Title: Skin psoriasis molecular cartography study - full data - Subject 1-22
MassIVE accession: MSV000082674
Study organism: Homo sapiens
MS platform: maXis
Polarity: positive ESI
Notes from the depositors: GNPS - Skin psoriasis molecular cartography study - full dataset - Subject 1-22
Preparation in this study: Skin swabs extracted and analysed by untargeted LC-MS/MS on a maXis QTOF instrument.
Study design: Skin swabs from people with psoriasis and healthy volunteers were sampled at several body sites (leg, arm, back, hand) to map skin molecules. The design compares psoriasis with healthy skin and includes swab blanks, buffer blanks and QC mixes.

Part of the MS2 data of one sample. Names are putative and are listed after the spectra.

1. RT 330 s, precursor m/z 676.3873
171.1007  7 = C9H15O3+
175.1334  7 = C9H19O3+
184.0757  6 = C12H10NO+
189.1112  7 = C9H17O4+
209.1158  17 = C12H17O3+
227.1272  100 = C12H19O4+
228.1364  7 = C15H18NO+
245.1392  10 = C12H21O5+
283.1520  15 = C15H23O5+
397.2240  20 = C21H33O7+
398.2245  7
415.2323  37 = C21H35O8+
416.2395  14 = C21H36O8+•
435.2387  7
453.2497  48 = C24H37O8+
454.2545  7
471.2606  33 = C24H39O9+
472.2692  15 = C24H40O9+•
605.3344  8 = C33H49O10+ (loss of H9NO3)
623.3467  41 = C33H51O11+ (loss of 2 H2O + NH3)
624.3546  11 = C29H54NO13+ (loss of C4H4)
641.3489  34 = C33H53O12+ (loss of H2O + NH3)
642.3536  8
657.4772  13
659.3618  10 = C33H55O13+ (loss of NH3)
674.4123  8
674.5087  42
676.3856  30 = precursor
2. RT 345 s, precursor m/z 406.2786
99.0792  5 = C6H11O+
101.0588  4
107.0888  3
109.1005  3
125.0968  14 = C8H13O+
127.1083  9
133.1199  3
136.0809  7
145.1285  4
157.1198  11
161.0722  3
189.1102  26
201.1498  32 = C11H21O3+
202.1538  6
203.1589  3
215.1750  4
227.1279  61
245.1386  34 = C12H21O5+
259.1314  4
269.1364  3
371.1838  3
371.2431  100 = C20H35O6+ (loss of H2O + NH3)
372.2481  26
373.2393  5
387.2397  3
387.2953  3
388.2542  4
389.2544  3
3. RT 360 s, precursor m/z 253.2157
83.0853  17 = C6H11+
95.0856  14 = C7H11+
97.0999  26 = C7H13+
107.0862  8 = C8H11+
111.1164  16 = C8H15+
115.0772  8
119.0849  20 = C9H11+
123.1180  19 = C9H15+
125.0947  12
125.1313  15 = C9H17+
133.1010  23 = C10H13+
137.1326  19 = C10H17+
139.1119  10 = C9H15O+
147.1141  14
149.1317  12 = C11H17+
153.1285  11
157.1217  14 = C9H17O2+ (loss of C7H12)
161.1330  13
165.1270  8 = C11H17O+ (loss of C5H12O)
179.1447  10
193.1962  31 = C14H25+ (loss of C2H4O2)
217.1944  78 = C16H25+ (loss of 2 H2O)
218.1974  17
219.2129  21
235.2057  100 = C16H27O+ (loss of H2O)
236.2088  14
237.2261  14
253.2169  45 = precursor
4. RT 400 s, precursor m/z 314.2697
95.0895  6
105.0268  6
119.0845  8 = C9H11+
121.1002  12 = C9H13+
123.1170  10 = C9H15+
125.0960  6 = C8H13O+
135.1165  8 = C10H15+
138.1353  6
149.0608  59
149.1352  11
153.1239  7
160.1223  5
167.1058  5 = C10H15O2+
181.1538  6
183.1378  24 = C11H19O2+
205.1922  8
223.2081  13
233.2304  7
243.2083  7
251.2371  23 = C17H31O+ (loss of CH5NO2)
261.2210  5 = C18H29O+ (loss of 2 H2O + NH3)
262.2318  5
267.2013  5
279.2326  100 = C18H31O2+ (loss of H2O + NH3)
280.2361  23
295.2260  10
297.2417  33 = C18H33O3+ (loss of NH3)
298.2504  14
5. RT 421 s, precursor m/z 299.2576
83.0840  19
95.0842  24 = C7H11+
97.1019  18 = C7H13+
109.1004  19 = C8H13+
111.1165  38 = C8H15+
119.0858  13 = C9H11+
121.1009  14 = C9H13+
123.1156  25 = C9H15+
125.0956  12 = C8H13O+
133.1013  19 = C10H13+
175.1468  13
183.1370  14 = C11H19O2+
185.1542  15 = C11H21O2+
193.1596  15
197.1563  13
207.1745  17
211.1705  22 = C13H23O2+ (loss of C5H12O)
233.2260  12 = C17H29+ (loss of CH6O3)
245.2251  47 = C18H29+ (loss of 3 H2O)
246.2300  20
251.2319  12
253.2504  17 = C17H33O+ (loss of CH2O2)
263.2355  100 = C18H31O+ (loss of 2 H2O)
264.2434  22
281.2477  60 = C18H33O2+ (loss of H2O)
283.2654  20
297.2376  28
299.2574  95 = precursor
6. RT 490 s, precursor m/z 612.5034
89.0612  5
97.0992  1
117.0903  4 = C6H13O2+
127.1472  2 = C9H19+
133.0866  16
135.0789  1
155.1776  1
175.1318  3 = C9H19O3+
177.1120  10
178.1205  1
215.1394  1
221.1386  2
225.2556  2
233.1755  2 = C12H25O4+
313.3058  2
317.1689  2
327.1971  2
371.2385  2
425.3494  1
427.3555  2
595.4788  33 = C32H67O9+ (loss of NH3)
596.4810  10
609.4157  2
609.4347  2
609.4799  1
610.4365  3
612.5033  100 = precursor

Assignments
1 (676.3873): Likely formula C33H54O13 ([M+NH4]+, ion C33H58NO13+). Confidence 0.93.
2 (406.2786): The ion is C20H40NO7+. This ion alone may not settle the call.
3 (253.2157): The ion is C16H29O2+. Confidence 0.99.
4 (314.2697): The ion is C18H36NO3+. Confidence 0.99.
5 (299.2576): The ion is C18H35O3+. Confidence 1.00.
6 (612.5034): Likely formula C32H66O9 ([M+NH4]+, ion C32H70NO9+). Confidence 0.92.
Structure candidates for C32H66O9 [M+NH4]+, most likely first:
  CCCCCCCCCCCCCCCCOCCOCCOCCOCCOCCOCCOCCOCCO, p=53%
  none of these, p=47%
